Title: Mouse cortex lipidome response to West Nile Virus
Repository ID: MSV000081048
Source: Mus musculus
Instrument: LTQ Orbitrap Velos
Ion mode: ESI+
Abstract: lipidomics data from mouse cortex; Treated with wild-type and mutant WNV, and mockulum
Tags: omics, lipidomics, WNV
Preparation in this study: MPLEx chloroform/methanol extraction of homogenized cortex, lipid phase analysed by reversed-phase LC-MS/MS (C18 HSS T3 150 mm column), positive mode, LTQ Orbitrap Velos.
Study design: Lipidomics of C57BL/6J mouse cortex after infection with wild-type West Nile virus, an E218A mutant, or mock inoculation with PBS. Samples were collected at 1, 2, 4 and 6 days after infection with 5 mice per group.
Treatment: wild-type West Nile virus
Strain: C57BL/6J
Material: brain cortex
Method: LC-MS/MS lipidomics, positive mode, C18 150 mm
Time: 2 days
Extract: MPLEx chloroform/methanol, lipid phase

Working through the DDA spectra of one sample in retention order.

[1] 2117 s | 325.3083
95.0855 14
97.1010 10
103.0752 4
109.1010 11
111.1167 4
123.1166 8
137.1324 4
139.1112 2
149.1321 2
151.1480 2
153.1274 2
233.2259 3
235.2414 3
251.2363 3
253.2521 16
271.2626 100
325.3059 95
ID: Ion formula C21H41O2+; adduct and structure open. (p = 0.94).
Peak formulas, by exact mass: m/z 325.3059 C21H41O2+ precursor; m/z 271.2626 C17H35O2+; m/z 253.2521 C17H33O+; m/z 137.1324 C10H17+; m/z 123.1166 C9H15+; m/z 111.1167 C8H15+; m/z 109.1010 C8H13+; m/z 97.1010 C7H13+; m/z 95.0855 C7H11+
Candidates, with the chance of each: cyclobutyl heptadecanoate, CCCCCCCCCCCCCCCCC(=O)OC1CCC1 as [M+H]+: 0.18; CCCCCCCCCCCCCCCCC(=O)OC(C)C(C)O as [M+H-H2O]+: 0.03; not listed: 0.79

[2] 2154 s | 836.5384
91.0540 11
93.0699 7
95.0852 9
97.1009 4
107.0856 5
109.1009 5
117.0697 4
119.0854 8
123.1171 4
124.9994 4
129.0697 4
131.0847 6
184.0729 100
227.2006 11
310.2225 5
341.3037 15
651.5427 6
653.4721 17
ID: Ion C46H79NO10P+, likely [M+H]+ of C46H78NO10P; structure open. Class: Glycerophospholipids. (p = 0.93).
Peak formulas, by exact mass: m/z 653.4721 C34H70O9P+; m/z 341.3037 C21H41O3+; m/z 310.2225 C14H32NO6+; m/z 227.2006 C14H27O2+; m/z 184.0729 C5H15NO4P+; m/z 131.0847 C10H11+; m/z 129.0697 C10H9+; m/z 124.9994 C2H6O4P+; m/z 123.1171 C9H15+; m/z 119.0854 C9H11+; m/z 109.1009 C8H13+; m/z 107.0856 C8H11+; m/z 97.1009 C7H13+; m/z 95.0852 C7H11+; m/z 93.0699 C7H9+; m/z 91.0540 C7H7+

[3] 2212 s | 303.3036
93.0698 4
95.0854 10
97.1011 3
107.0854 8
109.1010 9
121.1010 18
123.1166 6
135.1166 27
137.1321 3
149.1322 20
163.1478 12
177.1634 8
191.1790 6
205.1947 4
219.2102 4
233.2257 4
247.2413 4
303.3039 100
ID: Ion formula C22H39+; adduct and structure open. (p = 1.00).
Peak formulas, by exact mass: m/z 303.3039 C22H39+ precursor; m/z 247.2413 C18H31+; m/z 233.2257 C17H29+; m/z 219.2102 C16H27+; m/z 205.1947 C15H25+; m/z 191.1790 C14H23+; m/z 177.1634 C13H21+; m/z 163.1478 C12H19+; m/z 149.1322 C11H17+; m/z 137.1321 C10H17+; m/z 135.1166 C10H15+; m/z 123.1166 C9H15+; m/z 121.1010 C9H13+; m/z 109.1010 C8H13+; m/z 107.0854 C8H11+; m/z 97.1011 C7H13+; m/z 95.0854 C7H11+; m/z 93.0698 C7H9+
Candidates for C22H38 [M+H]+, with the chance of each: CCC=CCC=CCC=CCC=CCCCCCCCCC (in silico): 0.11; not listed: 0.89

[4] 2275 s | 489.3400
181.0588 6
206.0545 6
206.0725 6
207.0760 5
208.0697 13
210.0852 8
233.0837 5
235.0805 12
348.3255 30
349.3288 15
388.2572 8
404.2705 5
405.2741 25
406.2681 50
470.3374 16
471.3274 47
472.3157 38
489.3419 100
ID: Formula only (level 4): C25H46N4O4, [M+Na]+.
Peak formulas, by exact mass: m/z 489.3419 C25H46N4NaO4+ precursor; m/z 472.3157 C25H43N3NaO4+; m/z 405.2741 C23H37N2O4+; m/z 348.3255 C23H42NO+; m/z 235.0805 C8H12N4NaO3+; m/z 210.0852 C7H13N3NaO3+; m/z 208.0697 C7H11N3NaO3+; m/z 207.0760 C10H11N2O3+; m/z 206.0725 C15H10O+•; m/z 206.0545 C9H11NaO4+•; m/z 181.0588 C6H10N2NaO3+

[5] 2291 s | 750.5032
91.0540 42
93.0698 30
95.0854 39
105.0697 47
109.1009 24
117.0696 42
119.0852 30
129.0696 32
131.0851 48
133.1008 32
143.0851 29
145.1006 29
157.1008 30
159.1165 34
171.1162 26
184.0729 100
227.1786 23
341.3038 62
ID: Ion formula C42H73NO8P+; adduct and structure open. (p = 1.00).
Peak formulas, by exact mass: m/z 341.3038 C21H41O3+; m/z 227.1786 C17H23+; m/z 184.0729 C5H15NO4P+; m/z 171.1162 C13H15+; m/z 159.1165 C12H15+; m/z 157.1008 C12H13+; m/z 145.1006 C11H13+; m/z 143.0851 C11H11+; m/z 133.1008 C10H13+; m/z 131.0851 C10H11+; m/z 129.0696 C10H9+; m/z 119.0852 C9H11+; m/z 117.0696 C9H9+; m/z 109.1009 C8H13+; m/z 105.0697 C8H9+; m/z 95.0854 C7H11+; m/z 93.0698 C7H9+; m/z 91.0540 C7H7+

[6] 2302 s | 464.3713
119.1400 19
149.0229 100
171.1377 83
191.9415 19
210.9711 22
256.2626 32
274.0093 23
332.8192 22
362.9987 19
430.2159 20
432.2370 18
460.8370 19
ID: Ion formula C28H50NO4+; adduct and structure open. Class: Benzene and substituted derivatives. (p = 0.94).
Peak formulas, by exact mass: m/z 256.2626 C16H34NO+; m/z 171.1377 C10H19O2+; m/z 149.0229 C8H5O3+

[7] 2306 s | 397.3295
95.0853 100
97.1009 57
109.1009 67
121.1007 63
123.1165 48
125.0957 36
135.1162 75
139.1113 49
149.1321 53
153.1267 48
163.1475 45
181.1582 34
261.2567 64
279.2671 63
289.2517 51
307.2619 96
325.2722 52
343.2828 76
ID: Ion formula C24H45O4+; adduct and structure open. (p = 0.95).
Peak formulas, by exact mass: m/z 343.2828 C20H39O4+; m/z 325.2722 C20H37O3+; m/z 307.2619 C20H35O2+; m/z 279.2671 C19H35O+; m/z 261.2567 C19H33+; m/z 181.1582 C12H21O+; m/z 163.1475 C12H19+; m/z 153.1267 C10H17O+; m/z 149.1321 C11H17+; m/z 139.1113 C9H15O+; m/z 135.1162 C10H15+; m/z 125.0957 C8H13O+; m/z 123.1165 C9H15+; m/z 121.1007 C9H13+; m/z 109.1009 C8H13+; m/z 97.1009 C7H13+; m/z 95.0853 C7H11+

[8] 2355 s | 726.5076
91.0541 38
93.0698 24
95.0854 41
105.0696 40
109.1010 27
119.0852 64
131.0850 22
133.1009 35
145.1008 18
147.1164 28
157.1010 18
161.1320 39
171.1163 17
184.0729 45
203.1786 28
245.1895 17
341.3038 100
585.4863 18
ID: Ion formula C40H73NO8P+; adduct and structure open. Class: Glycerophospholipids. (p = 1.00).
Peak formulas, by exact mass: m/z 585.4863 C38H65O4+; m/z 341.3038 C21H41O3+; m/z 245.1895 C17H25O+; m/z 203.1786 C15H23+; m/z 184.0729 C5H15NO4P+; m/z 171.1163 C13H15+; m/z 161.1320 C12H17+; m/z 157.1010 C12H13+; m/z 147.1164 C11H15+; m/z 145.1008 C11H13+; m/z 133.1009 C10H13+; m/z 131.0850 C10H11+; m/z 119.0852 C9H11+; m/z 109.1010 C8H13+; m/z 105.0696 C8H9+; m/z 95.0854 C7H11+; m/z 93.0698 C7H9+; m/z 91.0541 C7H7+

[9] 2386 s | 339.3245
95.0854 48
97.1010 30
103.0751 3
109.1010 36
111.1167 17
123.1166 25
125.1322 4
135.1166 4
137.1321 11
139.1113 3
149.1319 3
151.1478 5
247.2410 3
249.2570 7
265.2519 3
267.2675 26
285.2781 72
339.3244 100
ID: Ion formula C22H43O2+; adduct and structure open. (p = 0.98).
Peak formulas, by exact mass: m/z 339.3244 C22H43O2+ precursor; m/z 285.2781 C18H37O2+; m/z 267.2675 C18H35O+; m/z 265.2519 C18H33O+; m/z 249.2570 C18H33+; m/z 151.1478 C11H19+; m/z 149.1319 C11H17+; m/z 137.1321 C10H17+; m/z 135.1166 C10H15+; m/z 125.1322 C9H17+; m/z 123.1166 C9H15+; m/z 111.1167 C8H15+; m/z 109.1010 C8H13+; m/z 97.1010 C7H13+; m/z 95.0854 C7H11+

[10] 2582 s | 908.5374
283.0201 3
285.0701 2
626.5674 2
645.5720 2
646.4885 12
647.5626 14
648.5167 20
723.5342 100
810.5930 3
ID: Lipid: PS 46:12 (C52H78NO10P, [M+H]+). Sum composition; the individual chains are not resolved.
Peak formulas, by exact mass: m/z 648.5167 C39H70NO6+

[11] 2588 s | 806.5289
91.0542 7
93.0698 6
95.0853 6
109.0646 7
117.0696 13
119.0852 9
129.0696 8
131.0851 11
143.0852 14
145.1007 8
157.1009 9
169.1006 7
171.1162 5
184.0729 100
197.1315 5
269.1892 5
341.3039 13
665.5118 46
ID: Ion formula C45H77NO9P+; adduct and structure open. (p = 0.92).
Peak formulas, by exact mass: m/z 665.5118 C43H69O5+; m/z 341.3039 C21H41O3+; m/z 269.1892 C19H25O+; m/z 197.1315 C15H17+; m/z 184.0729 C5H15NO4P+; m/z 171.1162 C13H15+; m/z 169.1006 C13H13+; m/z 157.1009 C12H13+; m/z 145.1007 C11H13+; m/z 143.0852 C11H11+; m/z 131.0851 C10H11+; m/z 129.0696 C10H9+; m/z 119.0852 C9H11+; m/z 117.0696 C9H9+; m/z 109.0646 C7H9O+; m/z 95.0853 C7H11+; m/z 93.0698 C7H9+; m/z 91.0542 C7H7+

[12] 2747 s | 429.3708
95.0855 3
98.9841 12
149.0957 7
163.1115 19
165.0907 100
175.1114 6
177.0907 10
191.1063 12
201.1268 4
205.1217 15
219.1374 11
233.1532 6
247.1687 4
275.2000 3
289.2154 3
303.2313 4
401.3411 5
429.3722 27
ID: Ion formula C29H49O2+; adduct and structure open. Class: Prenol lipids. (p = 0.99).
Peak formulas, by exact mass: m/z 429.3722 C29H49O2+ precursor; m/z 401.3411 C27H45O2+; m/z 233.1532 C15H21O2+; m/z 219.1374 C14H19O2+; m/z 205.1217 C13H17O2+; m/z 191.1063 C12H15O2+; m/z 177.0907 C11H13O2+; m/z 175.1114 C12H15O+; m/z 165.0907 C10H13O2+; m/z 163.1115 C11H15O+; m/z 149.0957 C10H13O+

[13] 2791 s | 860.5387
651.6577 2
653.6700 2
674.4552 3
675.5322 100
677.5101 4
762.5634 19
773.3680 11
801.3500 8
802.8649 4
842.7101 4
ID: PS 42:8, C48H78NO10P, [M+H]+; phosphatidylserine by its class-specific fragments. Only the total of carbons and double bonds is known.
Peak formulas, by exact mass: m/z 762.5634 C48H76NO6+

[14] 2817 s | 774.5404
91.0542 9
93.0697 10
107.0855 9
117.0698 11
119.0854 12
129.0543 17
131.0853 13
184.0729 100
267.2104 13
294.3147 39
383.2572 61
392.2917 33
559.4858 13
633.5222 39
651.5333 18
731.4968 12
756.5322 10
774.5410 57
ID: Ion formula C45H77NO7P+; adduct and structure open. Class: Glycerophospholipids. (p = 0.99).
Peak formulas, by exact mass: m/z 774.5410 C45H77NO7P+ precursor; m/z 756.5322 C45H75NO6P+; m/z 731.4968 C43H72O7P+; m/z 651.5333 C43H71O4+; m/z 633.5222 C43H69O3+; m/z 392.2917 C20H43NO4P+; m/z 383.2572 C25H35O3+; m/z 294.3147 C20H40N+; m/z 267.2104 C20H27+; m/z 184.0729 C5H15NO4P+; m/z 131.0853 C10H11+; m/z 129.0543 C6H9O3+; m/z 119.0854 C9H11+; m/z 117.0698 C9H9+; m/z 107.0855 C8H11+; m/z 93.0697 C7H9+; m/z 91.0542 C7H7+

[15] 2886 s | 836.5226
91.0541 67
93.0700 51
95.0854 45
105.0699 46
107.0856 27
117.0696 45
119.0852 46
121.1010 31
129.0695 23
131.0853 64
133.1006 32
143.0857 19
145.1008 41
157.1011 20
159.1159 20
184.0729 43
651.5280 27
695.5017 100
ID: Ion formula C49H75NO8P+; adduct and structure open. Class: Glycerophospholipids. (p = 1.00).
Peak formulas, by exact mass: m/z 695.5017 C47H67O4+; m/z 184.0729 C5H15NO4P+; m/z 159.1159 C12H15+; m/z 157.1011 C12H13+; m/z 145.1008 C11H13+; m/z 143.0857 C11H11+; m/z 133.1006 C10H13+; m/z 131.0853 C10H11+; m/z 129.0695 C10H9+; m/z 121.1010 C9H13+; m/z 119.0852 C9H11+; m/z 117.0696 C9H9+; m/z 107.0856 C8H11+; m/z 105.0699 C8H9+; m/z 95.0854 C7H11+; m/z 93.0700 C7H9+; m/z 91.0541 C7H7+

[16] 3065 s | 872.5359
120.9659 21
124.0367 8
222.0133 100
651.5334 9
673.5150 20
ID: Unassigned.

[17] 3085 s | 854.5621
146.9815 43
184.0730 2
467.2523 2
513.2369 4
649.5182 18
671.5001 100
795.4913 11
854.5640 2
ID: Ion C48H82NNaO8P+, likely [M+Na]+ of C48H82NO8P; structure open. Class: Glycerophospholipids. (p = 0.91).
Peak formulas, by exact mass: m/z 854.5640 C48H82NNaO8P+ precursor; m/z 795.4913 C45H73NaO8P+; m/z 146.9815 C2H5NaO4P+

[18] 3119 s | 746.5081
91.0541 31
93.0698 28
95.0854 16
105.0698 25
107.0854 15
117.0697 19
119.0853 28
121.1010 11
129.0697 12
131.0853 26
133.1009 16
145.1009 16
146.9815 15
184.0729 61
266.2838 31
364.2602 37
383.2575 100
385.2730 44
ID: Ion formula C43H73NO7P+; adduct and structure open. Class: Glycerophospholipids. (p = 0.92).
Peak formulas, by exact mass: m/z 385.2730 C25H37O3+; m/z 383.2575 C25H35O3+; m/z 364.2602 C18H39NO4P+; m/z 266.2838 C18H36N+; m/z 184.0729 C5H15NO4P+; m/z 145.1009 C11H13+; m/z 133.1009 C10H13+; m/z 131.0853 C10H11+; m/z 129.0697 C10H9+; m/z 121.1010 C9H13+; m/z 119.0853 C9H11+; m/z 117.0697 C9H9+; m/z 107.0854 C8H11+; m/z 105.0698 C8H9+; m/z 95.0854 C7H11+; m/z 93.0698 C7H9+; m/z 91.0541 C7H7+

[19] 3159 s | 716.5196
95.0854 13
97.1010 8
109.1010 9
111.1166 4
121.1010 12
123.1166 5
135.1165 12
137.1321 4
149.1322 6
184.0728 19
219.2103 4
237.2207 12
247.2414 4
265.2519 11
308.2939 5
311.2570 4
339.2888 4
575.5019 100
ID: Ion formula C39H75NO8P+; adduct and structure open. Class: Glycerophospholipids. (p = 1.00).
Peak formulas, by exact mass: m/z 575.5019 C37H67O4+; m/z 308.2939 C20H38NO+; m/z 265.2519 C18H33O+; m/z 237.2207 C16H29O+; m/z 219.2103 C16H27+; m/z 184.0728 C5H15NO4P+; m/z 149.1322 C11H17+; m/z 135.1165 C10H15+; m/z 123.1166 C9H15+; m/z 121.1010 C9H13+; m/z 111.1166 C8H15+; m/z 109.1010 C8H13+; m/z 97.1010 C7H13+; m/z 95.0854 C7H11+

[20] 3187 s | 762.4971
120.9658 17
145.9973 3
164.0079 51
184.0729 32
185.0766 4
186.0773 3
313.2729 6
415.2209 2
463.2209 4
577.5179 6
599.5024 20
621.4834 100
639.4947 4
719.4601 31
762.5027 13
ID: Ion formula C41H74NNaO8P+; adduct and structure open. (p = 0.94).
Peak formulas, by exact mass: m/z 762.5027 C41H74NNaO8P+ precursor; m/z 719.4601 C39H69NaO8P+; m/z 621.4834 C39H66NaO4+; m/z 313.2729 C19H37O3+; m/z 164.0079 C2H8NNaO4P+

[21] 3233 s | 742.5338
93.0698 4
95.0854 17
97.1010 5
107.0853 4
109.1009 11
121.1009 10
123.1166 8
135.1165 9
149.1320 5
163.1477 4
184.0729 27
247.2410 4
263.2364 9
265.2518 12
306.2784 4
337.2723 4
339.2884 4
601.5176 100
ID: Ion formula C41H77NO8P+; adduct and structure open. Class: Glycerophospholipids. (p = 1.00).
Peak formulas, by exact mass: m/z 601.5176 C39H69O4+; m/z 339.2884 C21H39O3+; m/z 337.2723 C21H37O3+; m/z 306.2784 C20H36NO+; m/z 265.2518 C18H33O+; m/z 263.2364 C18H31O+; m/z 184.0729 C5H15NO4P+; m/z 163.1477 C12H19+; m/z 149.1320 C11H17+; m/z 135.1165 C10H15+; m/z 123.1166 C9H15+; m/z 121.1009 C9H13+; m/z 109.1009 C8H13+; m/z 97.1010 C7H13+; m/z 95.0854 C7H11+; m/z 93.0698 C7H9+

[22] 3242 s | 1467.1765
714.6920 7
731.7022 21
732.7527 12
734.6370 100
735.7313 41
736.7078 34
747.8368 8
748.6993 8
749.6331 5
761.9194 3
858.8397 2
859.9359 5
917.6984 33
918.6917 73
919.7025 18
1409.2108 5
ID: Unassigned.

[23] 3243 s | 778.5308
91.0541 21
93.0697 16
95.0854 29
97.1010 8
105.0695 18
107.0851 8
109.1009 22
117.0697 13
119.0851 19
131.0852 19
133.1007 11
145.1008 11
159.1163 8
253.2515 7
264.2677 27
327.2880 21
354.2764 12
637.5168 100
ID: Ion formula C44H77NO8P+; adduct and structure open. Class: Glycerophospholipids. (p = 0.97).
Peak formulas, by exact mass: m/z 637.5168 C42H69O4+; m/z 354.2764 C17H41NO4P+; m/z 327.2880 C20H39O3+; m/z 264.2677 C18H34N+; m/z 253.2515 C17H33O+; m/z 159.1163 C12H15+; m/z 145.1008 C11H13+; m/z 133.1007 C10H13+; m/z 131.0852 C10H11+; m/z 119.0851 C9H11+; m/z 117.0697 C9H9+; m/z 109.1009 C8H13+; m/z 107.0851 C8H11+; m/z 105.0695 C8H9+; m/z 97.1010 C7H13+; m/z 95.0854 C7H11+; m/z 93.0697 C7H9+; m/z 91.0541 C7H7+

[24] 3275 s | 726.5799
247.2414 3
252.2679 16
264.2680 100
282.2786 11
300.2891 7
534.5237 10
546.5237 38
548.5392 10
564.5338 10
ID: Ion C42H80NO8+, likely [M+H]+ of C42H79NO8; structure open. Class: Sphingolipids. (p = 0.98).
Peak formulas, by exact mass: m/z 564.5338 C36H70NO3+; m/z 548.5392 C36H70NO2+; m/z 546.5237 C36H68NO2+; m/z 534.5237 C35H68NO2+; m/z 300.2891 C18H38NO2+; m/z 282.2786 C18H36NO+; m/z 264.2680 C18H34N+; m/z 252.2679 C17H34N+

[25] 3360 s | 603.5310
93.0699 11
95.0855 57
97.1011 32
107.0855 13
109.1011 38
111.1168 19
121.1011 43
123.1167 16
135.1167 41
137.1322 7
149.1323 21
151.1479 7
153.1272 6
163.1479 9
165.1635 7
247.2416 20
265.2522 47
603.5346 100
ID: Ion formula C39H71O4+; adduct and structure open. Class: Glycerolipids. (p = 1.00).
Peak formulas, by exact mass: m/z 603.5346 C39H71O4+ precursor; m/z 265.2522 C18H33O+; m/z 247.2416 C18H31+; m/z 165.1635 C12H21+; m/z 163.1479 C12H19+; m/z 153.1272 C10H17O+; m/z 151.1479 C11H19+; m/z 149.1323 C11H17+; m/z 137.1322 C10H17+; m/z 135.1167 C10H15+; m/z 123.1167 C9H15+; m/z 121.1011 C9H13+; m/z 111.1168 C8H15+; m/z 109.1011 C8H13+; m/z 107.0855 C8H11+; m/z 97.1011 C7H13+; m/z 95.0855 C7H11+; m/z 93.0699 C7H9+

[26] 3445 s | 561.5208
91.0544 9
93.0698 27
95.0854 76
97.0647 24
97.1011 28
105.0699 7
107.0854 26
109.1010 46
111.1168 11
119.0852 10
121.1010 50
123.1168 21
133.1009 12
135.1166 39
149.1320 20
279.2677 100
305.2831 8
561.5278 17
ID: Tentative composition C37H69O3+. (p = 0.87).
Peak formulas, by exact mass: m/z 561.5278 C37H69O3+ precursor; m/z 305.2831 C21H37O+; m/z 279.2677 C19H35O+; m/z 149.1320 C11H17+; m/z 135.1166 C10H15+; m/z 133.1009 C10H13+; m/z 123.1168 C9H15+; m/z 121.1010 C9H13+; m/z 119.0852 C9H11+; m/z 111.1168 C8H15+; m/z 109.1010 C8H13+; m/z 107.0854 C8H11+; m/z 105.0699 C8H9+; m/z 97.1011 C7H13+; m/z 97.0647 C6H9O+; m/z 95.0854 C7H11+; m/z 93.0698 C7H9+; m/z 91.0544 C7H7+

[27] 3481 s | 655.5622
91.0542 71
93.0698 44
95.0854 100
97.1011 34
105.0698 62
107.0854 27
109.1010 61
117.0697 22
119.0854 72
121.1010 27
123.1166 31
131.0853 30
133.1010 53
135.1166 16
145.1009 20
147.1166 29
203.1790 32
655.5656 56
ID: Ion C43H75O4+, likely [M+H-H2O]+ of C43H76O5; structure open. Class: Glycerolipids. (p = 0.97).
Peak formulas, by exact mass: m/z 655.5656 C43H75O4+ precursor; m/z 203.1790 C15H23+; m/z 147.1166 C11H15+; m/z 145.1009 C11H13+; m/z 135.1166 C10H15+; m/z 133.1010 C10H13+; m/z 131.0853 C10H11+; m/z 123.1166 C9H15+; m/z 121.1010 C9H13+; m/z 119.0854 C9H11+; m/z 117.0697 C9H9+; m/z 109.1010 C8H13+; m/z 107.0854 C8H11+; m/z 105.0698 C8H9+; m/z 97.1011 C7H13+; m/z 95.0854 C7H11+; m/z 93.0698 C7H9+; m/z 91.0542 C7H7+

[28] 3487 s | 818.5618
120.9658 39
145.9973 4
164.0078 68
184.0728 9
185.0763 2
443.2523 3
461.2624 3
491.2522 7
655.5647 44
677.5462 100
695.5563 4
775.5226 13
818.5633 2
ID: Ion formula C45H82NNaO8P+; adduct and structure open. (p = 0.97).
Peak formulas, by exact mass: m/z 818.5633 C45H82NNaO8P+ precursor; m/z 775.5226 C43H77NaO8P+; m/z 677.5462 C43H74NaO4+; m/z 491.2522 C25H41NaO6P+; m/z 164.0078 C2H8NNaO4P+

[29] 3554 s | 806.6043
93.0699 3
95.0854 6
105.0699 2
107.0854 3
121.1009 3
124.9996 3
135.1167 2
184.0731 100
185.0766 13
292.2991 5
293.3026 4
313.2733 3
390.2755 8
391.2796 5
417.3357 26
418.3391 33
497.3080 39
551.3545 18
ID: Formula only (level 4): ion C47H85NO7P+; adduct uncertain.
Peak formulas, by exact mass: m/z 417.3357 C27H45O3+; m/z 390.2755 C20H41NO4P+; m/z 292.2991 C20H38N+; m/z 184.0731 C5H15NO4P+; m/z 95.0854 C7H11+
